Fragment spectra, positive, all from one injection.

{"title": "S1", "collision_energy": 27.5, "charge": "1+", "parent_mz": 457.2069, "ions": {"457.2084": [52, "precursor"], "209.1537": [87, "C13H21O2+"], "191.1431": [100, "C13H19O+"], "173.1326": [36, "C13H17+"], "167.1066": [8, "C10H15O2+"], "149.0958": [11, "C10H13O+"], "135.0803": [16, "C9H11O+"], "133.1013": [17, "C10H13+"], "131.0857": [8, "C10H11+"], "127.0393": [17, "C6H7O3+"], "125.0963": [34, "C8H13O+"], "121.1014": [9, "C9H13+"], "111.0809": [7, "C7H11O+"], "109.1017": [8, "C8H13+"], "109.0654": [14, "C7H9O+"], "109.0288": [14, "C6H5O2+"], "107.0860": [12, "C8H11+"], "97.0289": [13, "C5H5O2+"], "85.0291": [14, "C4H5O2+"], "81.0342": [13, "C5H5O+"], "70.0660": 19, "69.0344": [22, "C4H5O+"]}}
Formula C22H32O10 ([M+H]+), rings plus double bonds: 7. No structure assigned.

{"title": "S2", "collision_energy": 27.5, "charge": "1+", "parent_mz": 450.1908, "ions": {"450.1910": [72, "precursor"], "336.1227": [100, "C20H18NO4+"], "321.0994": [31, "C19H15NO4+•"], "320.0916": [55, "C19H14NO4+"], "306.0757": 3, "304.0976": 2, "292.0953": [10, "C15H16O6+•"]}}
Ion C26H28NO6+, likely [M]+ of C26H28NO6; structure open. Estimated probability 0.87.

{"title": "S3", "collision_energy": 27.5, "charge": "1+", "parent_mz": 475.3781, "ions": {"475.3769": [11, "precursor"], "421.3467": [17, "C30H45O+ (3 H2O lost)"], "187.1483": [16, "C14H19+"], "175.1482": [19, "C13H19+"], "173.1319": [33, "C13H17+"], "161.1324": [14, "C12H17+"], "159.1172": [40, "C12H15+"], "147.1168": [49, "C11H15+"], "145.1010": [39, "C11H13+"], "135.1169": [36, "C10H15+"], "133.1011": [54, "C10H13+"], "131.0856": [15, "C10H11+"], "121.1014": [60, "C9H13+"], "119.0858": [45, "C9H11+"], "109.1015": [63, "C8H13+"], "107.0858": [64, "C8H11+"], "105.0702": [63, "C8H9+"], "95.0861": [61, "C7H11+"], "93.0704": [67, "C7H9+"], "91.0549": [32, "C7H7+"], "81.0706": [100, "C6H9+"], "67.0551": [32, "C5H7+"]}}
Composition C30H51O4+; not identified further. Estimated probability 0.99.

{"title": "S4", "collision_energy": 27.5, "charge": "1+", "parent_mz": 479.3517, "ions": {"479.3517": [100, "precursor"], "419.3301": [17, "C30H43O+ (C2H4O2 lost)"], "253.1956": [14, "C19H25+"], "187.1481": [10, "C14H19+"], "173.1325": [10, "C13H17+"], "171.1167": [14, "C13H15+"], "159.1170": [13, "C12H15+"], "157.1011": [14, "C12H13+"], "147.1171": [10, "C11H15+"], "145.1014": [28, "C11H13+"], "133.1011": [14, "C10H13+"], "123.1173": [15, "C9H15+"], "121.1013": [13, "C9H13+"], "119.0856": [22, "C9H11+"], "109.1016": [60, "C8H13+"], "107.0860": [18, "C8H11+"], "105.0701": [10, "C8H9+"], "95.0860": [40, "C7H11+"], "93.0707": [10, "C7H9+"], "81.0706": [20, "C6H9+"], "69.0706": [20, "C5H9+"], "67.0551": [18, "C5H7+"]}}
Composition C32H47O3+; not identified further. Class: Prenol lipids. Estimated probability 1.00.

{"title": "S5", "collision_energy": 27.5, "charge": "1+", "parent_mz": 450.1910, "ions": {"450.1919": [39, "precursor"], "320.0918": [100, "C19H14NO4+"], "292.0964": 4}}
Composition C26H28NO6+; not identified further. Estimated probability 0.97.

{"title": "S6", "collision_energy": 27.5, "charge": "1+", "parent_mz": 460.3630, "ions": {"460.3634": [48, "precursor"], "215.1278": [100, "C11H19O4+"], "135.0805": 3, "125.0963": [11, "C8H13O+"], "107.0861": 3, "97.1017": [12, "C7H13+"], "83.0863": [5, "C6H11+"], "55.0551": 3}}
Precursor ion composition C25H50NO6+; no structure assigned.

{"title": "S7", "collision_energy": 27.5, "charge": "1+", "parent_mz": 467.3157, "ions": {"467.3158": [100, "precursor"], "449.3055": [29, "C30H41O3+ (H2O lost)"], "261.1479": 14, "243.1376": [21, "C16H19O2+"], "233.1174": [24, "C14H17O3+"], "215.1068": [38, "C14H15O2+"], "189.0911": [19, "C12H13O2+"], "187.1121": [17, "C13H15O+"], "173.1323": [15, "C13H17+"], "161.1324": [17, "C12H17+"], "161.0963": [16, "C11H13O+"], "159.1167": [20, "C12H15+"], "147.1171": [18, "C11H15+"], "145.1010": [18, "C11H13+"], "133.1014": [19, "C10H13+"], "121.1013": [14, "C9H13+"], "119.0859": [20, "C9H11+"], "107.0861": [26, "C8H11+"], "105.0704": [13, "C8H9+"], "95.0861": [26, "C7H11+"], "93.0705": [15, "C7H9+"], "81.0707": [14, "C6H9+"]}}
Composition C30H43O4+; not identified further. Estimated probability 1.00.

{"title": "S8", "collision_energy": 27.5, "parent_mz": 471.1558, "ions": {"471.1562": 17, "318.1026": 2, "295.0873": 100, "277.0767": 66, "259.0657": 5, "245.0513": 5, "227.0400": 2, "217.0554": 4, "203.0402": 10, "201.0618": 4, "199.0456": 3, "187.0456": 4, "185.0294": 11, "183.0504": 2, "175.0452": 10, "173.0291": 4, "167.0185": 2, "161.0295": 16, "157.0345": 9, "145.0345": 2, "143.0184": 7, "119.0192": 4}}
No annotation.

{"title": "S9", "collision_energy": 27.5, "charge": "1+", "parent_mz": 473.3626, "ions": {"473.3624": [100, "precursor"], "455.3520": [95, "C30H47O3+ (H2O lost)"], "437.3423": [58, "C30H45O2+ (2 H2O lost)"], "419.3308": [22, "C30H43O+ (3 H2O lost)"], "185.1327": [17, "C14H17+"], "173.1320": [18, "C13H17+"], "159.1167": [21, "C12H15+"], "151.1118": [19, "C10H15O+"], "147.1169": [26, "C11H15+"], "145.1012": [19, "C11H13+"], "143.1068": [74, "C8H15O2+"], "135.1168": [17, "C10H15+"], "133.1009": [18, "C10H13+"], "127.1118": [25, "C8H15O+"], "125.0963": [41, "C8H13O+"], "123.1170": [66, "C9H15+"], "119.0860": [24, "C9H11+"], "109.1017": [44, "C8H13+"], "107.0860": [57, "C8H11+"], "95.0858": [21, "C7H11+"], "81.0704": [22, "C6H9+"], "71.0499": [27, "C4H7O+"]}}
Composition C30H49O4+; not identified further. Estimated probability 1.00.

{"title": "S10", "collision_energy": 27.5, "charge": "1+", "parent_mz": 479.3518, "ions": {"479.3524": [100, "precursor"], "419.3305": [58, "C30H43O+ (C2H4O2 lost)"], "401.3201": [25, "C30H41+ (C2H6O3 lost)"], "187.1479": [10, "C14H19+"], "173.1323": [13, "C13H17+"], "171.1172": [13, "C13H15+"], "161.1329": [10, "C12H17+"], "159.1169": [14, "C12H15+"], "157.1014": [14, "C12H13+"], "147.1168": [16, "C11H15+"], "145.1013": [19, "C11H13+"], "133.1013": [17, "C10H13+"], "121.1013": [20, "C9H13+"], "119.0858": [24, "C9H11+"], "109.1015": [43, "C8H13+"], "107.0859": [20, "C8H11+"], "105.0702": [10, "C8H9+"], "95.0860": [22, "C7H11+"], "93.0704": [11, "C7H9+"], "81.0706": [18, "C6H9+"], "69.0708": [10, "C5H9+"], "67.0551": [14, "C5H7+"]}}
Composition C32H47O3+; not identified further. Class: Prenol lipids. Estimated probability 1.00.

{"title": "S11", "collision_energy": 27.5, "charge": "1+", "parent_mz": 453.3359, "ions": {"453.3366": [100, "precursor"], "435.3253": [26, "C30H43O2+ (H2O lost)"], "417.3136": 8, "199.1483": [7, "C15H19+"], "175.1485": [8, "C13H19+"], "173.1329": [7, "C13H17+"], "171.1170": [7, "C13H15+"], "147.1168": [10, "C11H15+"], "145.1015": [8, "C11H13+"], "135.1168": [9, "C10H15+"], "133.1014": [11, "C10H13+"], "123.1172": [7, "C9H15+"], "121.1016": [10, "C9H13+"], "119.0856": [17, "C9H11+"], "109.1015": [36, "C8H13+"], "107.0861": [14, "C8H11+"], "105.0706": [7, "C8H9+"], "95.0860": [23, "C7H11+"], "93.0704": [11, "C7H9+"], "81.0707": [13, "C6H9+"], "69.0705": [13, "C5H9+"], "67.0551": [10, "C5H7+"]}}
Composition C30H45O3+; not identified further. Estimated probability 1.00.

{"title": "S12", "collision_energy": 27.5, "charge": "1+", "parent_mz": 451.3206, "ions": {"451.3206": [100, "precursor"], "433.3097": [30, "C30H41O2+ (H2O lost)"], "203.1430": [14, "C14H19O+"], "201.1275": [10, "C14H17O+"], "185.1323": [13, "C14H17+"], "161.0959": [11, "C11H13O+"], "159.1170": [12, "C12H15+"], "157.1012": [11, "C12H13+"], "149.0963": [10, "C10H13O+"], "145.1010": [18, "C11H13+"], "137.0963": [17, "C9H13O+"], "135.0806": [28, "C9H11O+"], "133.1015": [10, "C10H13+"], "121.1016": [10, "C9H13+"], "119.0857": [16, "C9H11+"], "109.1015": [58, "C8H13+"], "107.0861": [18, "C8H11+"], "105.0704": [11, "C8H9+"], "95.0861": [12, "C7H11+"], "81.0707": [30, "C6H9+"], "69.0706": [11, "C5H9+"], "67.0550": [16, "C5H7+"]}}
Composition C30H43O3+; not identified further. Estimated probability 1.00.

{"title": "S13", "collision_energy": 27.5, "charge": "1+", "parent_mz": 475.3784, "ions": {"475.3788": [77, "precursor"], "457.3684": [100, "C30H49O3+ (H2O lost)"], "439.3560": 98, "421.3470": [68, "C30H45O+ (3 H2O lost)"], "185.1327": [33, "C14H17+"], "161.1324": [25, "C12H17+"], "159.1168": [25, "C12H15+"], "157.1010": [22, "C12H13+"], "151.1122": [23, "C10H15O+"], "149.1329": [23, "C11H17+"], "147.1170": [29, "C11H15+"], "145.1013": [25, "C11H13+"], "135.1168": [29, "C10H15+"], "133.1015": [30, "C10H13+"], "127.1119": [54, "C8H15O+"], "123.1171": [94, "C9H15+"], "121.1014": [46, "C9H13+"], "119.0861": [33, "C9H11+"], "109.1015": [97, "C8H13+"], "107.0860": [35, "C8H11+"], "95.0860": [52, "C7H11+"], "81.0706": [39, "C6H9+"]}}
Composition C30H51O4+; not identified further. Estimated probability 1.00.

{"title": "S14", "collision_energy": 27.5, "charge": "1+", "parent_mz": 467.3156, "ions": {"467.3170": [100, "precursor"], "449.3045": [39, "C30H41O3+ (H2O lost)"], "431.2928": 11, "173.1330": [10, "C13H17+"], "161.0963": [12, "C11H13O+"], "159.1167": [14, "C12H15+"], "157.1015": [11, "C12H13+"], "147.1170": [12, "C11H15+"], "145.1013": [13, "C11H13+"], "135.0804": [18, "C9H11O+"], "133.1014": [14, "C10H13+"], "121.1014": [13, "C9H13+"], "119.0858": [16, "C9H11+"], "109.1016": [51, "C8H13+"], "107.0858": [15, "C8H11+"], "105.0703": [9, "C8H9+"], "99.0809": [14, "C6H11O+"], "95.0861": [21, "C7H11+"], "93.0704": [17, "C7H9+"], "81.0706": [42, "C6H9+"], "69.0707": [15, "C5H9+"], "67.0550": [15, "C5H7+"]}}
Composition C30H43O4+; not identified further. Estimated probability 1.00.

{"title": "S15", "collision_energy": 27.5, "charge": "1+", "parent_mz": 469.3312, "ions": {"469.3315": [100, "precursor"], "451.3208": [64, "C30H43O3+ (H2O lost)"], "433.3105": [19, "C30H41O2+ (2 H2O lost)"], "421.3070": 14, "387.2514": 14, "369.2412": 13, "351.2318": [13, "C24H31O2+"], "321.2218": [15, "C23H29O+"], "211.1117": [14, "C15H15O+"], "185.0961": [17, "C13H13O+"], "173.1327": [12, "C13H17+"], "145.1015": [12, "C11H13+"], "135.1174": [13, "C10H15+"], "133.1012": [13, "C10H13+"], "121.1016": [16, "C9H13+"], "119.0857": [15, "C9H11+"], "109.1016": [95, "C8H13+"], "107.0860": [21, "C8H11+"], "95.0860": [28, "C7H11+"], "81.0706": [30, "C6H9+"], "69.0708": [19, "C5H9+"], "67.0551": [26, "C5H7+"]}}
Composition C30H45O4+; not identified further. Estimated probability 1.00.

{"title": "S16", "collision_energy": 27.5, "charge": "1+", "parent_mz": 460.1450, "ions": {"425.1086": [6, "C19H21O11+ (H2O + NH3 lost)"], "231.0499": [11, "C9H11O7+"], "201.1233": 4, "195.0654": [34, "C10H11O4+"], "177.0547": [100, "C10H9O3+"], "173.1289": 4, "159.0289": [19, "C6H7O5+"], "145.0495": [19, "C6H9O4+"], "145.0286": [23, "C9H5O2+"], "127.0392": [41, "C6H7O3+"], "109.0289": [26, "C6H5O2+"], "105.0188": [16, "C3H5O4+"], "99.0446": [11, "C5H7O2+"], "97.0290": [24, "C5H5O2+"], "87.0084": [19, "C3H3O3+"], "86.0971": 15, "85.0291": [49, "C4H5O2+"], "81.0343": [16, "C5H5O+"], "73.0292": [6, "C3H5O2+"], "72.0815": 6, "69.0344": [16, "C4H5O+"], "55.0188": [5, "C3H3O+"]}}
Composition C19H26NO12+; not identified further. Class: Organooxygen compounds. Estimated probability 1.00.

{"title": "S17", "collision_energy": 27.5, "charge": "1+", "parent_mz": 479.3517, "ions": {"479.3521": [100, "precursor"], "419.3309": [42, "C30H43O+ (C2H4O2 lost)"], "401.3200": [24, "C30H41+ (C2H6O3 lost)"], "187.1485": [12, "C14H19+"], "171.1167": [16, "C13H15+"], "161.1324": [12, "C12H17+"], "159.1168": [19, "C12H15+"], "157.1011": [12, "C12H13+"], "149.1328": [12, "C11H17+"], "147.1164": [12, "C11H15+"], "145.1012": [19, "C11H13+"], "133.1013": [17, "C10H13+"], "121.1013": [29, "C9H13+"], "119.0858": [29, "C9H11+"], "109.1015": [54, "C8H13+"], "107.0860": [29, "C8H11+"], "105.0704": [14, "C8H9+"], "95.0861": [35, "C7H11+"], "93.0703": [12, "C7H9+"], "81.0705": [22, "C6H9+"], "69.0707": [19, "C5H9+"], "67.0551": [14, "C5H7+"]}}
Composition C32H47O3+; not identified further. Class: Prenol lipids. Estimated probability 1.00.

{"title": "S18", "collision_energy": 27.5, "charge": "1+", "parent_mz": 451.3206, "ions": {"451.3201": [100, "precursor"], "433.3096": [29, "C30H41O2+ (H2O lost)"], "185.1321": [12, "C14H17+"], "175.1481": [11, "C13H19+"], "161.1326": [11, "C12H17+"], "161.0960": [10, "C11H13O+"], "159.1169": [11, "C12H15+"], "149.0959": [10, "C10H13O+"], "147.1168": [8, "C11H15+"], "145.1010": [14, "C11H13+"], "137.0962": [8, "C9H13O+"], "135.0805": [23, "C9H11O+"], "133.1013": [14, "C10H13+"], "121.1017": [10, "C9H13+"], "119.0859": [17, "C9H11+"], "109.1015": [59, "C8H13+"], "107.0861": [17, "C8H11+"], "105.0702": [8, "C8H9+"], "95.0860": [16, "C7H11+"], "81.0707": [28, "C6H9+"], "69.0707": [12, "C5H9+"], "67.0551": [16, "C5H7+"]}}
Composition C30H43O3+; not identified further. Estimated probability 1.00.

{"title": "S19", "collision_energy": 27.5, "charge": "1+", "parent_mz": 453.3358, "ions": {"453.3369": [100, "precursor"], "435.3268": [27, "C30H43O2+ (H2O lost)"], "417.3142": 9, "233.1533": [16, "C15H21O2+"], "215.1435": [10, "C15H19O+"], "187.1487": [10, "C14H19+"], "175.1120": [10, "C12H15O+"], "171.1170": [8, "C13H15+"], "159.1171": [8, "C12H15+"], "147.1174": [12, "C11H15+"], "145.1014": [9, "C11H13+"], "135.1170": [8, "C10H15+"], "133.1017": [12, "C10H13+"], "121.1015": [11, "C9H13+"], "119.0859": [17, "C9H11+"], "109.1016": [33, "C8H13+"], "107.0860": [16, "C8H11+"], "95.0861": [22, "C7H11+"], "93.0705": [8, "C7H9+"], "81.0707": [20, "C6H9+"], "69.0707": [9, "C5H9+"], "67.0551": [9, "C5H7+"]}}
Composition C30H45O3+; not identified further. Estimated probability 1.00.

{"title": "S20", "collision_energy": 27.5, "charge": "1+", "parent_mz": 469.3312, "ions": {"469.3335": [100, "precursor"], "451.3204": [59, "C30H43O3+ (H2O lost)"], "433.3098": [18, "C30H41O2+ (2 H2O lost)"], "369.2435": [7, "C24H33O3+"], "339.2308": 7, "321.2224": [7, "C23H29O+"], "211.1111": 13, "199.1117": [7, "C14H15O+"], "183.1169": [6, "C14H15+"], "147.1168": [7, "C11H15+"], "145.1009": [12, "C11H13+"], "135.1168": [11, "C10H15+"], "123.1169": [7, "C9H15+"], "121.1014": [14, "C9H13+"], "119.0858": [7, "C9H11+"], "109.1015": [74, "C8H13+"], "107.0861": [15, "C8H11+"], "95.0861": [25, "C7H11+"], "93.0703": [11, "C7H9+"], "81.0705": [35, "C6H9+"], "69.0705": [22, "C5H9+"], "67.0550": [25, "C5H7+"]}}
Composition C30H45O4+; not identified further. Class: Prenol lipids. Estimated probability 1.00.

{"title": "S21", "collision_energy": 27.5, "charge": "1+", "parent_mz": 453.3363, "ions": {"453.3376": [100, "precursor"], "435.3244": 23, "355.2633": [6, "C24H35O2+ (C6H10O lost)"], "318.1994": 6, "233.1537": [18, "C15H21O2+"], "215.1425": [6, "C15H19O+"], "187.1482": [8, "C14H19+"], "169.0264": 8, "155.0702": [15, "C8H11O3+"], "149.1325": [6, "C11H17+"], "147.1170": [14, "C11H15+"], "133.1014": [18, "C10H13+"], "119.0858": [15, "C9H11+"], "113.0002": 8, "109.1015": [28, "C8H13+"], "107.0862": [14, "C8H11+"], "105.0704": [7, "C8H9+"], "95.0859": [28, "C7H11+"], "89.0604": 19, "81.0706": [15, "C6H9+"], "69.0706": [6, "C5H9+"], "57.0708": [6, "C4H9+"]}}
Composition C30H45O3+; not identified further. Estimated probability 1.00.

{"title": "S22", "collision_energy": 27.5, "charge": "1+", "parent_mz": 453.3359, "ions": {"453.3364": [100, "precursor"], "435.3263": [46, "C30H43O2+ (H2O lost)"], "285.1855": [13, "C19H25O2+"], "243.1739": [14, "C17H23O+"], "159.1165": [13, "C12H15+"], "157.1012": [11, "C12H13+"], "149.0962": [10, "C10H13O+"], "147.1165": [14, "C11H15+"], "145.1012": [15, "C11H13+"], "135.0806": [18, "C9H11O+"], "133.1014": [13, "C10H13+"], "121.1017": [20, "C9H13+"], "119.0858": [20, "C9H11+"], "109.1016": [75, "C8H13+"], "107.0859": [33, "C8H11+"], "99.0810": [18, "C6H11O+"], "95.0861": [30, "C7H11+"], "93.0705": [11, "C7H9+"], "83.0498": [15, "C5H7O+"], "81.0706": [48, "C6H9+"], "69.0707": [30, "C5H9+"], "67.0551": [22, "C5H7+"]}}
Composition C30H45O3+; not identified further. Estimated probability 1.00.

{"title": "S23", "collision_energy": 27.5, "charge": "1+", "parent_mz": 457.2067, "ions": {"457.2105": [49, "precursor"], "439.1965": [18, "C22H31O9+ (H2O lost)"], "209.1537": [80, "C13H21O2+"], "191.1430": [26, "C13H19O+"], "153.0910": [40, "C9H13O2+"], "149.1330": [16, "C11H17+"], "135.0806": [25, "C9H11O+"], "133.1013": [28, "C10H13+"], "127.0391": [48, "C6H7O3+"], "123.0808": [16, "C8H11O+"], "121.1013": [17, "C9H13+"], "109.1017": [17, "C8H13+"], "109.0651": [19, "C7H9O+"], "109.0290": [28, "C6H5O2+"], "99.0445": [35, "C5H7O2+"], "95.0497": [100, "C6H7O+"], "87.0085": [18, "C3H3O3+"], "85.0291": [51, "C4H5O2+"], "83.0863": [18, "C6H11+"], "81.0706": [28, "C6H9+"], "81.0343": [31, "C5H5O+"], "69.0343": [25, "C4H5O+"]}}
Ion C22H33O10+, likely [M+H]+ of C22H32O10; structure open. Estimated probability 0.83.
Possible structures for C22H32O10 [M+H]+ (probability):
- 11% CC1=CC(=O)CC(C)(C)C1C=CC(C)OC1OC(COC(=O)CC(=O)O)C(O)C(O)C1O (in silico)
- 89% not listed

{"title": "S24", "collision_energy": 27.5, "charge": "1+", "parent_mz": 469.3311, "ions": {"469.3308": [100, "precursor"], "451.3207": [57, "C30H43O3+ (H2O lost)"], "433.3094": [18, "C30H41O2+ (2 H2O lost)"], "245.1534": [25, "C16H21O2+"], "215.1429": [16, "C15H19O+"], "197.1324": [11, "C15H17+"], "187.1118": [45, "C13H15O+"], "169.1223": [27, "C10H17O2+"], "151.1118": [46, "C10H15O+"], "147.1168": [26, "C11H15+"], "145.1013": [15, "C11H13+"], "133.1012": [14, "C10H13+"], "121.1014": [12, "C9H13+"], "119.0856": [21, "C9H11+"], "109.1015": [67, "C8H13+"], "107.0859": [22, "C8H11+"], "105.0702": [12, "C8H9+"], "95.0860": [25, "C7H11+"], "93.0705": [14, "C7H9+"], "81.0705": [20, "C6H9+"], "69.0707": [11, "C5H9+"], "67.0551": [18, "C5H7+"]}}
Composition C30H45O4+; not identified further. Estimated probability 1.00.

{"title": "S25", "collision_energy": 27.5, "charge": "1+", "parent_mz": 467.3157, "ions": {"467.3160": [100, "precursor"], "449.3047": [29, "C30H41O3+ (H2O lost)"], "261.1479": 12, "243.1380": [19, "C16H19O2+"], "233.1174": [24, "C14H17O3+"], "215.1067": [27, "C14H15O2+"], "189.0907": [16, "C12H13O2+"], "187.1482": [12, "C14H19+"], "187.1118": [15, "C13H15O+"], "173.1324": [14, "C13H17+"], "161.1320": [11, "C12H17+"], "159.1169": [21, "C12H15+"], "147.1167": [14, "C11H15+"], "145.1013": [18, "C11H13+"], "133.1013": [14, "C10H13+"], "121.1014": [12, "C9H13+"], "119.0856": [16, "C9H11+"], "109.1017": [11, "C8H13+"], "107.0859": [15, "C8H11+"], "105.0705": [14, "C8H9+"], "95.0861": [22, "C7H11+"], "81.0706": [12, "C6H9+"]}}
Composition C30H43O4+; not identified further. Estimated probability 1.00.

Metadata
Source given for the study: Astragalus membranaceus
Mass spectrometer: Q Exactive
Project: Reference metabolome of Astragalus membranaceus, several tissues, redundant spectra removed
